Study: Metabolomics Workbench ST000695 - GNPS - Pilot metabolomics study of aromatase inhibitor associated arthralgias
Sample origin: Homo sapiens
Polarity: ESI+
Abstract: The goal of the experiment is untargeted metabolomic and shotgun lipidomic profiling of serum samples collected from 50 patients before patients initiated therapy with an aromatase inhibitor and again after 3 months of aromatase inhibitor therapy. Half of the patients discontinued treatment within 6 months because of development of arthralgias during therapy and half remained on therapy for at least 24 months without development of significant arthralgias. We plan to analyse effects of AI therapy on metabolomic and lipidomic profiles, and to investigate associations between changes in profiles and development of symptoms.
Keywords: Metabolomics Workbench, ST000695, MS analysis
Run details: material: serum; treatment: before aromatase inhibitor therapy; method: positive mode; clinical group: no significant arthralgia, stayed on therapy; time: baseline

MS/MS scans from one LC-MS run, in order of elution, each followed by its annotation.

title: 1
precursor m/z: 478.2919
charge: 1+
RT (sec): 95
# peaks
(104.1087 5%) | (147.0184 17%) | (175.0159 8%) C6H8O4P+ | (195.0441 6%) C13H7O2+
(321.0359 16%) | (337.2718 68%) C21H37O3+ | (349.0720 6%) | (405.1245 73%)
(460.2741 15%) | (460.2897 7%) | (461.1896 100%) | (478.2903 83%) C23H45NO7P+ precursor
//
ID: lysophosphatidylethanolamine; LPE 18:2; C23H44NO7P; [M+H]+.

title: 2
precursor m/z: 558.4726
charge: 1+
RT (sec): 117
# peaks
(189.1632 6%) C14H21+ | (207.1753 10%) C14H23O+ | (225.1837 10%) C14H25O2+ | (245.2253 12%) C18H29+
(261.2051 9%) C14H29O4+ | (263.2364 23%) C18H31O+ | (281.2468 100%) C18H33O2+ | (299.2579 48%) C18H35O3+
(317.2691 67%) C18H37O4+ | (377.3768 6%) C26H49O+ | (505.4233 35%) C32H57O4+ (2 H2O + NH3 lost) | (523.4374 63%) C32H59O5+ (H2O + NH3 lost)
(541.4487 28%) C32H61O6+ (NH3 lost) | (558.4668 28%) C32H64NO6+ precursor
//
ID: Tentative composition C32H64NO6+.

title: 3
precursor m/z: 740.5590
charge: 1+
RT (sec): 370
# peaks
(59.0625 1%) | (184.0730 14%) C5H15NO4P+ | (568.5043 1%) | (599.5021 17%) C39H67O4+
(729.5859 1%) | (740.5504 100%)
//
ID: ether phosphatidylcholine; PC O-34:4; C42H78NO7P; [M+H]+.
